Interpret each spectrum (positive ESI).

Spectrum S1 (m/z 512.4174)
# low (≤ 8 %)
133.087 [C6H13O3+]; 351.121; 434.178; 274.274 [C16H36NO2+]
# mid (8–33 %)
394.149; 495.394; 200.236 [C13H30N+]; 393.151
# high (> 33 %)
512.416 [C26H58NO8+ precursor]; 327.200 [C14H31O8+]
Annotation: Ion formula C26H58NO8+; adduct and structure open. Class: Organooxygen compounds. Retention 0.9 min.

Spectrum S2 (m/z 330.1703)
# low (≤ 8 %)
239.069; 330.172 [C19H24NO4+ precursor]; 121.028
# high (> 33 %)
149.023 [C8H5O3+]; 91.055 [C7H7+]; 313.144 [C19H21O4+ loss of NH3]; 205.086 [C12H13O3+]
Annotation: Benzyl butyl phthalate, CCCCOC(=O)c1ccccc1C(=O)OCc1ccccc1 or a close isomer (C19H20O4, [M+NH4]+). Class: Benzene and substituted derivatives. Retention 1.0 min.
Candidates for C19H20O4 [M+NH4]+, with the chance of each: Benzyl butyl phthalate, CCCCOC(=O)c1ccccc1C(=O)OCc1ccccc1 (0.99); none of these (0.01)

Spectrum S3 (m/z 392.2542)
# low (≤ 8 %)
207.111 [C11H15N2O2+]; 376.260; 224.139 [C11H18N3O2+]; 149.023 [C8H5O3+]; 57.072; 290.185 [C16H24N3O2+]; 150.025
# high (> 33 %)
392.255 [C21H34N3O4+ precursor]; 308.196 [C16H26N3O3+ loss of C5H8O]; 374.242 [C21H32N3O3+ loss of H2O]
Annotation: Ion formula C21H34N3O4+; adduct and structure open. Class: Benzene and substituted derivatives. Retention 0.8 min.

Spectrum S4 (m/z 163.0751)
# low (≤ 8 %)
51.026; 103.090
# high (> 33 %)
163.075 [C10H11O2+ precursor]; 105.033 [C7H5O+ loss of C3H6O]; 77.039 [C6H5+ loss of C4H6O2]
Annotation: Ion formula C10H11O2+; adduct and structure open. Retention 1.0 min.
Candidates, with the chance of each: Allyl benzoate, C=CCOC(=O)c1ccccc1 as [M+H]+ (0.32); Benzoylacetone, CC(=O)CC(=O)c1ccccc1 as [M+H]+ (0.07); cyclopropyl benzoate, O=C(OC1CC1)c1ccccc1 as [M+H]+ (0.04); 3-hydroxypropyl benzoate, O=C(OCCCO)c1ccccc1 as [M+H-H2O]+ (0.03); 2-hydroxypropyl benzoate, CC(O)COC(=O)c1ccccc1 as [M+H-H2O]+ (0.03); none of these (0.51)

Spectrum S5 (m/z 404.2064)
# low (≤ 8 %)
129.055 [C6H9O3+]; 281.102 [C14H17O6+]; 369.170 [C22H25O5+ loss of H2O + NH3]; 93.071 [C7H9+]
# mid (8–33 %)
267.123 [C14H19O5+]; 147.065 [C6H11O4+]
# high (> 33 %)
387.180 [C22H27O6+ loss of NH3]; 105.070 [C8H9+]; 121.065 [C8H9O+]; 404.207 [C22H30NO6+ precursor]
Annotation: Ion C22H30NO6+, likely [M+NH4]+ of C22H26O6; structure open. Retention 0.5 min.
Candidates for C22H26O6 [M+NH4]+, with the chance of each: Cc1ccc(C2OC3COC(c4ccc(C)cc4)OC3C(C(O)CO)O2)cc1 (0.47); Cc1cccc(C2OC3COC(c4cccc(C)c4)OC3C(C(O)CO)O2)c1 (0.06); Cc1ccccc1C1OC2COC(c3ccccc3C)OC2C(C(O)CO)O1 (0.05); Cc1ccc(C2OCC(C3OC(c4ccc(C)cc4)OC3C(O)CO)O2)cc1 (0.04); none of these (0.38)

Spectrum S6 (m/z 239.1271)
# low (≤ 8 %)
197.092; 117.091
# mid (8–33 %)
59.051; 77.040 [C6H5+]
# high (> 33 %)
163.074 [C10H11O2+ loss of C3H8O2]; 105.034 [C7H5O+]; 239.128 [C13H19O4+ precursor]
Annotation: Ion C13H19O4+, likely [M+H]+ of C13H18O4; structure open. Class: Benzene and substituted derivatives. Retention 0.5 min.
Candidates for C13H18O4 [M+H]+, with the chance of each: 1-(2-hydroxypropoxy)propan-2-yl benzoate, CC(O)COCC(C)OC(=O)c1ccccc1 (0.30); 3-(3-hydroxypropoxy)propyl benzoate, O=C(OCCCOCCCO)c1ccccc1 (0.12); 2-(2-hydroxypropoxy)propyl benzoate, CC(O)COC(C)COC(=O)c1ccccc1 (0.06); 1-(1-hydroxypropan-2-yloxy)propan-2-yl benzoate, CC(CO)OCC(C)OC(=O)c1ccccc1 (0.06); 2-(1-hydroxypropan-2-yloxy)propyl benzoate, CC(CO)OC(C)COC(=O)c1ccccc1 (0.03); none of these (0.43)

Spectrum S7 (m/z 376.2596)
# low (≤ 8 %)
209.129 [C11H17N2O2+]; 275.176 [C16H23N2O2+]; 358.250 [C21H32N3O2+ loss of H2O]; 218.129 [C12H16N3O+]; 57.073; 219.113 [C12H15N2O2+]
# mid (8–33 %)
302.187 [C17H24N3O2+ loss of C4H10O]; 293.187 [C16H25N2O3+ loss of C5H9N]; 292.202 [C16H26N3O2+ loss of C5H8O]
# high (> 33 %)
376.259 [C21H34N3O3+ precursor]
Annotation: Ion formula C21H34N3O3+; adduct and structure open. Class: Benzene and substituted derivatives. Retention 0.5 min.

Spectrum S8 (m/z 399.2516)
# low (≤ 8 %)
381.308; 101.095 [C6H13O+]; 57.071 [C4H9+]; 143.010 [C2H8O5P+]; 98.986; 59.061; 225.090 [C8H18O5P+]
# mid (8–33 %)
299.162 [C12H28O6P+]; 199.073 [C6H16O5P+]
# high (> 33 %)
399.251 [C18H40O7P+ precursor]
Annotation: Neutral formula C18H39O7P ([M+H]+); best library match Tri(butoxyethyl)phosphate, SMILES CCCCOCCOP(=O)(OCCOCCCC)OCCOCCCC. Alternative with the same formula: CCCCOC(C)OP(=O)(OC(C)OCCCC)OC(C)OCCCC. Belongs to Organic phosphoric acids and derivatives. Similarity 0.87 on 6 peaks. Retention 1.2 min.

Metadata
Source: Mus musculus
Treatment: BSA (control)
Material: macrophages
Method: QTOF positive mode
Genotype: wild type
Project: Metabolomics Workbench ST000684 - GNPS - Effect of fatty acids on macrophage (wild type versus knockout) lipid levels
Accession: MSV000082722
